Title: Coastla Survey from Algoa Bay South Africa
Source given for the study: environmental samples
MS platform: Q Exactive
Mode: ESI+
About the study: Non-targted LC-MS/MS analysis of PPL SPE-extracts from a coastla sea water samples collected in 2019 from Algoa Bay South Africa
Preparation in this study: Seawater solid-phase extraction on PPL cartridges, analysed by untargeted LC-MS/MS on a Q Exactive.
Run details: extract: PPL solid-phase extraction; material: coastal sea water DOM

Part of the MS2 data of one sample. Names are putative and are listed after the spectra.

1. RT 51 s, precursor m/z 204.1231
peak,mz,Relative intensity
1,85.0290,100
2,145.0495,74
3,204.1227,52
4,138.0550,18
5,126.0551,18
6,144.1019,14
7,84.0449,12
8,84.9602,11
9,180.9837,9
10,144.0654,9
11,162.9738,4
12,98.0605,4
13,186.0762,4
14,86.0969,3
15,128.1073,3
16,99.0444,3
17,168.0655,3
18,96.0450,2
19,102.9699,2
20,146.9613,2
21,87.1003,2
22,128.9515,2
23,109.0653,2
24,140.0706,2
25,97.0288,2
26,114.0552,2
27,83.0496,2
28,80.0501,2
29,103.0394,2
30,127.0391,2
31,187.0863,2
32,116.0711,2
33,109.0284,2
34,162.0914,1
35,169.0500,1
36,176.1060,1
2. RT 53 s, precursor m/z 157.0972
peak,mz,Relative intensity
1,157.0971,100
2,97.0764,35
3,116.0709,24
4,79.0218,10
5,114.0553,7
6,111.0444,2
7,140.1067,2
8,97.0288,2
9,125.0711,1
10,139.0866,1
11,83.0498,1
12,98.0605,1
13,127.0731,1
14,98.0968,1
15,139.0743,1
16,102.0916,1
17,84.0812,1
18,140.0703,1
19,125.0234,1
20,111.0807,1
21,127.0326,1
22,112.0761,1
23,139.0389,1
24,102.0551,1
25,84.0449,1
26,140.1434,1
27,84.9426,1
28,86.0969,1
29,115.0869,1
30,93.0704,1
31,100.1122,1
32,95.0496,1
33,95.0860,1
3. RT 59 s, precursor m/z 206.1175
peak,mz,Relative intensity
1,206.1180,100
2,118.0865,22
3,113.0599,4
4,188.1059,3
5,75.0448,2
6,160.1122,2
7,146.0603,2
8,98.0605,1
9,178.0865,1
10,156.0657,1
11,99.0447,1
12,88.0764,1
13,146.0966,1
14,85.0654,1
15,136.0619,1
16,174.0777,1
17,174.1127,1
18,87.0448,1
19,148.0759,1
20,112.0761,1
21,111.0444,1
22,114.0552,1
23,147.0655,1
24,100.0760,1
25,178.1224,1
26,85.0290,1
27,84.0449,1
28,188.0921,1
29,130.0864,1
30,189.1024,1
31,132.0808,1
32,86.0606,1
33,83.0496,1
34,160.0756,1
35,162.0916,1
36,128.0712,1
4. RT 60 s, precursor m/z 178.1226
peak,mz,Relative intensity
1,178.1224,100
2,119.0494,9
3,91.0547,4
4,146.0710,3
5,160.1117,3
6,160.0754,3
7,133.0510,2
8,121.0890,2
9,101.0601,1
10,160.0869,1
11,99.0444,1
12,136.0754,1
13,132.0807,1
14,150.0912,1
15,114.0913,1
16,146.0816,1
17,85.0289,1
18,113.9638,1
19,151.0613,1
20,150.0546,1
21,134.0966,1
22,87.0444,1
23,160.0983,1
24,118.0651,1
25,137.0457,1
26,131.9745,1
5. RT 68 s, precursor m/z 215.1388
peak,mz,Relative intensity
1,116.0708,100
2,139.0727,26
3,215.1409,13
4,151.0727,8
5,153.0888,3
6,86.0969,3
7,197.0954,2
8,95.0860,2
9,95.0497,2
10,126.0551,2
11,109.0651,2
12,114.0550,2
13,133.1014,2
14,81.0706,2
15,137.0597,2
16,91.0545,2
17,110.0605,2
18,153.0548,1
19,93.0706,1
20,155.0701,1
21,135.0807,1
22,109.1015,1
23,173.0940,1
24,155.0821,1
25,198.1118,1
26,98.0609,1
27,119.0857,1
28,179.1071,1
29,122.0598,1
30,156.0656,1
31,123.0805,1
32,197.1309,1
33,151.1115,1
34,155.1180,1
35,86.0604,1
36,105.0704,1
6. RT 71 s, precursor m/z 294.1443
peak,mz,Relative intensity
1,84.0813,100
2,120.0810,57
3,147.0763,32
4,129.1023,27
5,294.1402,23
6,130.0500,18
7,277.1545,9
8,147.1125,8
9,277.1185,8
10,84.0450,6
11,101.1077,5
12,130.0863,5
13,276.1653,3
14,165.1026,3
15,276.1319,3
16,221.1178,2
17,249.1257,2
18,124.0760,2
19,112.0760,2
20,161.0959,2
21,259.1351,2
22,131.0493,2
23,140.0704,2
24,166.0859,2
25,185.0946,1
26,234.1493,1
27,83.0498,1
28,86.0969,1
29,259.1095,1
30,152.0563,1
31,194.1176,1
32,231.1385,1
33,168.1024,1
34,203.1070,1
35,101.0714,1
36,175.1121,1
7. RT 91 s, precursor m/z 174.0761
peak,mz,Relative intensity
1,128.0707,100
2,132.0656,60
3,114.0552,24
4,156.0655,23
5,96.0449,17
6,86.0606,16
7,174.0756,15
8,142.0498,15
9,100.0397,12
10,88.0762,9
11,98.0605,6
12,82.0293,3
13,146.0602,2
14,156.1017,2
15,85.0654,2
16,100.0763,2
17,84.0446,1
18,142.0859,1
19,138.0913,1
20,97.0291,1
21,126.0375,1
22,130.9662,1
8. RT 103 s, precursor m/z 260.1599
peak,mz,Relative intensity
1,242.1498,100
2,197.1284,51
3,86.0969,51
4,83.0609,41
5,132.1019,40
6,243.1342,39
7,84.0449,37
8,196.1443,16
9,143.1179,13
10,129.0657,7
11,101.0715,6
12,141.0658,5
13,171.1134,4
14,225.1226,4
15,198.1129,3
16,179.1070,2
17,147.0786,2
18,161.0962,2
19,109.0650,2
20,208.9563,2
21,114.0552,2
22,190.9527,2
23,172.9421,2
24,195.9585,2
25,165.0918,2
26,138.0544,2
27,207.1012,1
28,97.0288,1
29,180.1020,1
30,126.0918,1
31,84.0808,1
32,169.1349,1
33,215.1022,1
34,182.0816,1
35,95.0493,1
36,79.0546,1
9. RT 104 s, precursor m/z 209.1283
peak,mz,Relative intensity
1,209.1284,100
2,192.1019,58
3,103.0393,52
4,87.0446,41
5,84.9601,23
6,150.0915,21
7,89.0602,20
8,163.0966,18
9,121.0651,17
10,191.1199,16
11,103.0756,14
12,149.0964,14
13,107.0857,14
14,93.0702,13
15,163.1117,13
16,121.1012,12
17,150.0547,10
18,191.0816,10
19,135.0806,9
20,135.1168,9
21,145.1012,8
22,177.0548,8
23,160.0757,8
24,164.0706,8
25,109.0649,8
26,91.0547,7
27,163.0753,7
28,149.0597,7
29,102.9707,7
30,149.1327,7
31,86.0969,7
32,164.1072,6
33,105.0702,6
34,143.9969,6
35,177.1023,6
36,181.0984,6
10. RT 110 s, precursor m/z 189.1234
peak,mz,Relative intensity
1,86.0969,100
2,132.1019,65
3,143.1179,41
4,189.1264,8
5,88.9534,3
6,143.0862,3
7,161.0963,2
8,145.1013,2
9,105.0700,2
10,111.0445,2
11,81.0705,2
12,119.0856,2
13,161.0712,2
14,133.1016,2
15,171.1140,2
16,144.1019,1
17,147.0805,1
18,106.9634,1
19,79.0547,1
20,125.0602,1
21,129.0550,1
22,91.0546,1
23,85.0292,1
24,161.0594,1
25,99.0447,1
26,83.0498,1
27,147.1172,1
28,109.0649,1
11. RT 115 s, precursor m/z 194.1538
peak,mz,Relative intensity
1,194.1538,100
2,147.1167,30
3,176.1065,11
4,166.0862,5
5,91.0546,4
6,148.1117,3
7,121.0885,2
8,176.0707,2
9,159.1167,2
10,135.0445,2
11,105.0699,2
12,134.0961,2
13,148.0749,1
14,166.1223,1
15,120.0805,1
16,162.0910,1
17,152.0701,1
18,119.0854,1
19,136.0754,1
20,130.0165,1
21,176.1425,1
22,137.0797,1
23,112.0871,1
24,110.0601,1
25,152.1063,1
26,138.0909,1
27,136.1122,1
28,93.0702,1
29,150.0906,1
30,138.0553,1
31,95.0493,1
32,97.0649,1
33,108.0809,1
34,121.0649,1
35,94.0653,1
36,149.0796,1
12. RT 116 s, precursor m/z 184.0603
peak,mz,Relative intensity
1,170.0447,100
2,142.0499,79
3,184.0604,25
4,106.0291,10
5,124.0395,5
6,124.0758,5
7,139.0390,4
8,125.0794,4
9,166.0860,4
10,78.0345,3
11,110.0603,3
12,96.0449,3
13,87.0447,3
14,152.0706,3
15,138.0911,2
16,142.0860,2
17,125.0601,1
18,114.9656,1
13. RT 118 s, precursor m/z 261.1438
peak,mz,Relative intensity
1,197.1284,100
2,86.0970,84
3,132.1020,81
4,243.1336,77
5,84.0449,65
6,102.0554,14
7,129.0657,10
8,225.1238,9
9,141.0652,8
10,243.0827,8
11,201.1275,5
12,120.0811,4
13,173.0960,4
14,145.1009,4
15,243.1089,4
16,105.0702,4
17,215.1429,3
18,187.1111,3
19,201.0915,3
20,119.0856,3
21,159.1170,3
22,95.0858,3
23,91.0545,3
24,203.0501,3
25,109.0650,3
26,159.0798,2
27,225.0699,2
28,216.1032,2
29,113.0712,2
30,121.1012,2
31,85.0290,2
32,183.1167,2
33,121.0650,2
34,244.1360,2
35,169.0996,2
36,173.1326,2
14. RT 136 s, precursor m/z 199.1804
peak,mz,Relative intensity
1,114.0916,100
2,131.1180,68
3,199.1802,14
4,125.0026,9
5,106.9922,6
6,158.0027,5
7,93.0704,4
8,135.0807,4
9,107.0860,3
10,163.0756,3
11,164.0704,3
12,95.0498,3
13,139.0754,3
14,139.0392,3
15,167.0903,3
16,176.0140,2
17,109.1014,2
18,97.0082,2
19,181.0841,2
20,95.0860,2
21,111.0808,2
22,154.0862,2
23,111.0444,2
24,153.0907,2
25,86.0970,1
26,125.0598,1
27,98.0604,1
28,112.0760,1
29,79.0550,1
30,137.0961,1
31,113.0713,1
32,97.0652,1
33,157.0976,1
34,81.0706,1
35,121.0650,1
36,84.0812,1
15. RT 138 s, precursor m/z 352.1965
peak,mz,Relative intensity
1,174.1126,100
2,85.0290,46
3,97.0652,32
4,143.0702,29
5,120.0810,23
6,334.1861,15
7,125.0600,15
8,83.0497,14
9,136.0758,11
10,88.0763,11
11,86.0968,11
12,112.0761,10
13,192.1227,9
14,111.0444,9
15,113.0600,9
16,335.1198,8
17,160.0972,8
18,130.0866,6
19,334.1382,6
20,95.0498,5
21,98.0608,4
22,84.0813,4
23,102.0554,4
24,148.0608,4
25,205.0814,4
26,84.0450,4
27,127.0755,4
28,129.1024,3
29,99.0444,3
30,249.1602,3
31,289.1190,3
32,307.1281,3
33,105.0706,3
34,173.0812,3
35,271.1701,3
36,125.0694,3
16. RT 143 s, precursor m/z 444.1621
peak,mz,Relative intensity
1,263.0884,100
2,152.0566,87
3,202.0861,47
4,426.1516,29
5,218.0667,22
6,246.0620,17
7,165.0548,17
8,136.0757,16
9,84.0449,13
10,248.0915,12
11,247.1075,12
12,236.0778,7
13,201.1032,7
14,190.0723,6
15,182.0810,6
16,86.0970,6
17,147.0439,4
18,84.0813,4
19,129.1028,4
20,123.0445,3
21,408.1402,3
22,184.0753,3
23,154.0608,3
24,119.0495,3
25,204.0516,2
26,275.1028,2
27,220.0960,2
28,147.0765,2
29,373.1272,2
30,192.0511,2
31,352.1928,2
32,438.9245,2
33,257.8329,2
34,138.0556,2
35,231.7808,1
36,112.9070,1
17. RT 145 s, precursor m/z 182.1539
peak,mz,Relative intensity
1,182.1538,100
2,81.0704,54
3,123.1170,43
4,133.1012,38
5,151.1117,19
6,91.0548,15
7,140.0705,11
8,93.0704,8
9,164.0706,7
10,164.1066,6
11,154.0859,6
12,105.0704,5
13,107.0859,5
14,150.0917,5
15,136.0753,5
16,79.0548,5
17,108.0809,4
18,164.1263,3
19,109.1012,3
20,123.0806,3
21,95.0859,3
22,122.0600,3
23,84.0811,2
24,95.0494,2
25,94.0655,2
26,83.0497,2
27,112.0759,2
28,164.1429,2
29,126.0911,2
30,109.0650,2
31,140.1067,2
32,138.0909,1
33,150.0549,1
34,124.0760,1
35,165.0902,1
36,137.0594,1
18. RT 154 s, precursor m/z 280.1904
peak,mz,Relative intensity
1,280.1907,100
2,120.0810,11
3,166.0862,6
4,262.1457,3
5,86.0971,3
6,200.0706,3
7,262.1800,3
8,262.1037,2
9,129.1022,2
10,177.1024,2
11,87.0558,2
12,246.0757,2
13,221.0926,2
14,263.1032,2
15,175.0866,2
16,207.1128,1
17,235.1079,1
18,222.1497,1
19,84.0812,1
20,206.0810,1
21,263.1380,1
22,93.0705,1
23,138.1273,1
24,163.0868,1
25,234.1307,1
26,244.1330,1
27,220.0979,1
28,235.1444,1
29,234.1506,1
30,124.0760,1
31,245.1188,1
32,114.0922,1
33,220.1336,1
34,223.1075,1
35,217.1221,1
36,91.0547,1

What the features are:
1 (204.1231): Best structure, with high confidence: Acetylcarnitine, CC(=O)OC(CC(=O)O)C[N+](C)(C)C (C9H18NO4, [M]+).
Assigned peaks: 84.0449: C4H6NO+ (C5H12O3 lost) | 85.0290: C4H5O2+ acylcarnitine marker | 126.0551: C6H8NO2+ (C3H10O2 lost) | 138.0550: C7H8NO2+ (C2H10O2 lost) | 144.0654: C6H10NO3+ (C3H8O lost) | 144.1019: C7H14NO2+ (C2H4O2 lost) | 145.0495: C6H9O4+ (C3H9N lost) | 204.1227: C9H18NO4+ precursor
Structure candidates for C9H18NO4 [M]+, most likely first: 0.92 Acetylcarnitine, CC(=O)OC(CC(=O)O)C[N+](C)(C)C | 0.08 something else
2 (157.0972): The ion is C7H13N2O2+. May be an in-source fragment.
Assigned peaks: 97.0288: C5H5O2+ (C2H8N2 lost) | 97.0764: C5H9N2+ (C2H4O2 lost) | 111.0444: C6H7O2+ (CH6N2 lost) | 114.0553: C5H8NO2+ (C2H5N lost) | 116.0709: C5H10NO2+ (C2H3N lost) | 125.0711: C6H9N2O+ (CH4O lost) | 157.0971: C7H13N2O2+ precursor
3 (206.1175): The ion is C12H16NO2+. Confidence 0.97.
Assigned peaks: 75.0448: C3H7O2+ (C9H9N lost) | 85.0654: C5H9O+ (C7H7NO lost) | 87.0448: C4H7O2+ (C8H9N lost) | 88.0764: C4H10NO+ (C8H6O lost) | 98.0605: C5H8NO+ (C7H8O lost) | 99.0447: C5H7O2+ (C7H9N lost) | 100.0760: C5H10NO+ (C7H6O lost) | 111.0444: C6H7O2+ (C6H9N lost) | 112.0761: C6H10NO+ (C6H6O lost) | 113.0599: C6H9O2+ (C6H7N lost) | 114.0552: C5H8NO2+ (C7H8 lost) | 118.0865: C5H12NO2+ (C7H4 lost) | 146.0603: C9H8NO+ (C3H8O lost) | 146.0966: C10H12N+ (C2H4O2 lost) | 148.0759: C9H10NO+ (C3H6O lost) | 160.1122: C11H14N+ (CH2O2 lost) | 178.0865: C10H12NO2+ (C2H4 lost) | 178.1224: C11H16NO+ (CO lost) | 206.1180: C12H16NO2+ precursor
4 (178.1226): Ion C11H16NO+, likely [M+H]+ of C11H15NO; structure open. Confidence 0.93.
Assigned peaks: 91.0547: C7H7+ (C4H9NO lost) | 114.0913: C6H12NO+ (C5H4 lost) | 118.0651: C8H8N+ (C3H8O lost) | 119.0494: C8H7O+ (C3H9N lost) | 121.0890: C8H11N+• | 132.0807: C9H10N+ (C2H6O lost) | 134.0966: C9H12N+ (C2H4O lost) | 136.0754: C8H10NO+ (C3H6 lost) | 150.0912: C9H12NO+ (C2H4 lost) | 160.1117: C11H14N+ (H2O lost) | 178.1224: C11H16NO+ precursor
5 (215.1388): Ion C10H19N2O3+, likely [M+H]+ of C10H18N2O3; structure open. Class: Carboxylic acids and derivatives.
Assigned peaks: 116.0708: C5H10NO2+ (C5H9NO lost) | 215.1409: C10H19N2O3+ precursor
Structure candidates for C10H18N2O3 [M+H]+, most likely first: 0.08 1-[2-(propan-2-ylamino)acetyl]pyrrolidine-2-carboxylic acid, CC(C)NCC(=O)N1CCCC1C(=O)O | 0.05 Valylproline, CC(C)C(N)C(=O)N1CCCC1C(=O)O | 0.87 something else
6 (294.1443): Formula C14H19N3O4, ion [M+H]+. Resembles Phe-Gln (NC(=O)CCC(NC(=O)C(N)Cc1ccccc1)C(=O)O) but not peak for peak; possibly an isomer. Compound class: Carboxylic acids and derivatives.
Assigned peaks: 84.0450: C4H6NO+ | 84.0813: C5H10N+ | 86.0969: C5H12N+ | 101.0714: C4H9N2O+ (C10H11NO3 lost) | 101.1077: C5H13N2+ (C9H7NO4 lost) | 120.0810: C8H10N+ (C6H10N2O4 lost) | 129.1023: C6H13N2O+ (C8H7NO3 lost) | 130.0500: C5H8NO3+ (C9H12N2O lost) | 130.0863: C6H12NO2+ (C8H8N2O2 lost) | 131.0493: C9H7O+ (C5H13N3O3 lost) | 147.0763: C5H11N2O3+ (C9H9NO lost) | 147.1125: C6H15N2O2+ (C8H5NO2 lost) | 165.1026: C9H13N2O+ (C5H7NO3 lost) | 277.1185: C14H17N2O4+ (NH3 lost)
7 (174.0761): Ion C7H12NO4+, likely [M+H]+ of C7H11NO4; structure open. Class: Carboxylic acids and derivatives.
Assigned peaks: 86.0606: C4H8NO+ (C3H4O3 lost) | 88.0762: C4H10NO+ (C3H2O3 lost) | 96.0449: C5H6NO+ (C2H6O3 lost) | 98.0605: C5H8NO+ (C2H4O3 lost) | 100.0397: C4H6NO2+ (C3H6O2 lost) | 114.0552: C5H8NO2+ (C2H4O2 lost) | 128.0707: C6H10NO2+ (CH2O2 lost) | 132.0656: C5H10NO3+ (C2H2O lost) | 142.0498: C6H8NO3+ (CH4O lost) | 156.0655: C7H10NO3+ (H2O lost) | 174.0756: C7H12NO4+ precursor
8 (260.1599): Ion C11H22N3O4+, likely [M+H]+ of C11H21N3O4; structure open. Class: Carboxylic acids and derivatives.
Assigned peaks: 83.0609: C4H7N2+ (C7H15NO4 lost) | 84.0449: C4H6NO+ (C7H16N2O3 lost) | 86.0969: C5H12N+ (C6H10N2O4 lost) | 101.0715: C4H9N2O+ (C7H13NO3 lost) | 129.0657: C5H9N2O2+ (C6H13NO2 lost) | 132.1019: C6H14NO2+ (C5H8N2O2 lost) | 141.0658: C6H9N2O2+ (C5H13NO2 lost) | 143.1179: C7H15N2O+ (C4H7NO3 lost) | 196.1443: C10H18N3O+ (CH2O2 + H2O lost) | 197.1284: C10H17N2O2+ (CH5NO2 lost) | 242.1498: C11H20N3O3+ (H2O lost) | 243.1342: C11H19N2O4+ (NH3 lost)
Structure candidates for C11H21N3O4 [M+H]+, most likely first: 0.10 Gln-Ile, CCC(C)C(NC(=O)C(N)CCC(N)=O)C(=O)O | 0.06 Gln-Leu, CC(C)CC(NC(=O)C(N)CCC(N)=O)C(=O)O | 0.84 something else
9 (209.1283): The ion is C11H17N2O2+. Confidence 0.99.
Assigned peaks: 86.0969: C5H12N+ (C6H5NO2 lost) | 87.0446: C4H7O2+ (C7H10N2 lost) | 91.0547: C7H7+ (C4H10N2O2 lost) | 93.0702: C7H9+ (C4H8N2O2 lost) | 103.0756: C5H11O2+ (C6H6N2 lost) | 105.0702: C8H9+ (C3H8N2O2 lost) | 107.0857: C8H11+ (C3H6N2O2 lost) | 109.0649: C7H9O+ (C4H8N2O lost) | 121.0651: C8H9O+ (C3H8N2O lost) | 121.1012: C9H13+ (C2H4N2O2 lost) | 135.0806: C9H11O+ (C2H6N2O lost) | 135.1168: C10H15+ (CH2N2O2 lost) | 149.0597: C9H9O2+ (C2H8N2 lost) | 149.0964: C10H13O+ (CH4N2O lost) | 150.0547: C8H8NO2+ (C3H9N lost) | 150.0915: C9H12NO+ (C2H5NO lost) | 160.0757: C10H10NO+ (CH7NO lost) | 163.0753: C10H11O2+ (CH6N2 lost) | 164.0706: C9H10NO2+ (C2H7N lost) | 164.1072: C10H14NO+ (CH3NO lost) | 177.1023: C10H13N2O+ (CH4O lost) | 181.0984: C9H13N2O2+ (C2H4 lost) | 192.1019: C11H14NO2+ (NH3 lost) | 209.1284: C11H17N2O2+ precursor
10 (189.1234): Ion C8H17N2O3+, likely [M+H]+ of C8H16N2O3; structure open. Class: Carboxylic acids and derivatives. Confidence 0.96.
Assigned peaks: 86.0969: C5H12N+ (C3H5NO3 lost) | 132.1019: C6H14NO2+ (C2H3NO lost) | 143.1179: C7H15N2O+ (CH2O2 lost)
Structure candidates for C8H16N2O3 [M+H]+, most likely first: 0.15 Gly-Ile, CCC(C)C(NC(=O)CN)C(=O)O | 0.12 Gly-Leu, CC(C)CC(NC(=O)CN)C(=O)O | 0.73 something else
11 (194.1538): The ion is C12H20NO+. Confidence 0.98.
Assigned peaks: 91.0546: C7H7+ (C5H13NO lost) | 105.0699: C8H9+ (C4H11NO lost) | 120.0805: C8H10N+ (C4H10O lost) | 134.0961: C9H12N+ (C3H8O lost) | 147.1167: C11H15+ (CH5NO lost) | 148.1117: C10H14N+ (C2H6O lost) | 159.1167: C12H15+ (H2O + NH3 lost) | 166.1223: C10H16NO+ (C2H4 lost) | 194.1538: C12H20NO+ precursor
12 (184.0603): The ion is C8H10NO4+. Class: Pyridines and derivatives. Confidence 1.00.
Assigned peaks: 106.0291: C6H4NO+ (C2H6O3 lost) | 124.0395: C6H6NO2+ (C2H4O2 lost) | 139.0390: C7H7O3+ (CH3NO lost) | 142.0499: C6H8NO3+ (C2H2O lost) | 170.0447: C7H8NO4+ (CH2 lost) | 184.0604: C8H10NO4+ precursor
13 (261.1438): The ion is C11H21N2O5+. Class: Carboxylic acids and derivatives.
Assigned peaks: 84.0449: C4H6NO+ (C7H15NO4 lost) | 86.0970: C5H12N+ (C6H9NO5 lost) | 102.0554: C4H8NO2+ (C7H13NO3 lost) | 120.0811: C8H10N+ (C3H11NO5 lost) | 129.0657: C5H9N2O2+ (C6H12O3 lost) | 132.1020: C6H14NO2+ (C5H7NO3 lost) | 141.0652: C6H9N2O2+ (C5H12O3 lost) | 197.1284: C10H17N2O2+ (CH2O2 + H2O lost) | 225.1238: C11H17N2O3+ (2 H2O lost) | 243.1336: C11H19N2O4+ (H2O lost)
14 (199.1804): Ion C11H23N2O+, likely [M+H]+ of C11H22N2O; structure open. Confidence 0.94.
Assigned peaks: 93.0704: C7H9+ (C4H14N2O lost) | 114.0916: C6H12NO+ (C5H11N lost) | 131.1180: C6H15N2O+ (C5H8 lost) | 199.1802: C11H23N2O+ precursor
Structure candidates for C11H22N2O [M+H]+, most likely first: 0.16 CC(=O)NCCCCNC1CCCC1 | 0.84 something else
15 (352.1965): Best ion formula, uncertain: C15H30NO8+.
Assigned peaks: 83.0497: C5H7O+ | 84.0813: C5H10N+ | 85.0290: C4H5O2+ | 86.0968: C5H12N+ | 88.0763: C4H10NO+ | 95.0498: C6H7O+ | 97.0652: C6H9O+ | 98.0608: C5H8NO+ | 102.0554: C4H8NO2+ | 111.0444: C6H7O2+ | 112.0761: C6H10NO+ | 113.0600: C6H9O2+ | 120.0810: C8H10N+ | 125.0600: C7H9O2+ | 130.0866: C6H12NO2+ | 136.0758: C8H10NO+ | 143.0702: C7H11O3+ | 160.0972: C7H14NO3+ (C8H16O5 lost) | 174.1126: C8H16NO3+ (C7H14O5 lost) | 192.1227: C8H18NO4+ (C7H12O4 lost) | 334.1861: C15H28NO7+ (H2O lost)
16 (444.1621): Ion C19H22N7O6+, likely [M+H]+ of C19H21N7O6; structure open. Class: Carboxylic acids and derivatives.
Assigned peaks: 84.0449: C4H6NO+ | 86.0970: C5H12N+ | 136.0757: C8H10NO+ | 165.0548: C9H9O3+ | 182.0810: C9H12NO3+ | 201.1032: C12H13N2O+ | 202.0861: C12H12NO2+ | 218.0667: C8H12NO6+ | 236.0778: C9H10N5O3+ | 246.0620: C10H8N5O3+ (C9H14N2O3 lost) | 247.1075: C13H15N2O3+ (C6H7N5O3 lost) | 248.0915: C13H14NO4+ (C6H8N6O2 lost) | 263.0884: C10H11N6O3+ (C9H11NO3 lost)
17 (182.1539): The ion is C11H20NO+. Confidence 1.00.
Assigned peaks: 79.0548: C6H7+ (C5H13NO lost) | 81.0704: C6H9+ (C5H11NO lost) | 84.0811: C5H10N+ (C6H10O lost) | 91.0548: C7H7+ (C4H13NO lost) | 93.0704: C7H9+ (C4H11NO lost) | 94.0655: C6H8N+ (C5H12O lost) | 95.0494: C6H7O+ (C5H13N lost) | 95.0859: C7H11+ (C4H9NO lost) | 105.0704: C8H9+ (C3H11NO lost) | 107.0859: C8H11+ (C3H9NO lost) | 108.0809: C7H10N+ (C4H10O lost) | 109.1012: C8H13+ (C3H7NO lost) | 123.0806: C8H11O+ (C3H9N lost) | 123.1170: C9H15+ (C2H5NO lost) | 151.1117: C10H15O+ (CH5N lost) | 182.1538: C11H20NO+ precursor
18 (280.1904): The ion is C16H26NO3+.
Assigned peaks: 84.0812: C5H10N+ (C11H16O3 lost) | 86.0971: C5H12N+ (C11H14O3 lost) | 91.0547: C7H7+ (C9H19NO3 lost) | 93.0705: C7H9+ (C9H17NO3 lost) | 114.0922: C6H12NO+ (C10H14O2 lost) | 120.0810: C8H10N+ (C8H16O3 lost) | 124.0760: C7H10NO+ (C9H16O2 lost) | 138.1273: C9H16N+ (C7H10O3 lost) | 166.0862: C9H12NO2+ (C7H14O lost) | 217.1221: C14H17O2+ (C2H9NO lost) | 220.1336: C13H18NO2+ (C3H8O lost) | 222.1497: C13H20NO2+ (C3H6O lost) | 262.1800: C16H24NO2+ (H2O lost) | 280.1907: C16H26NO3+ precursor
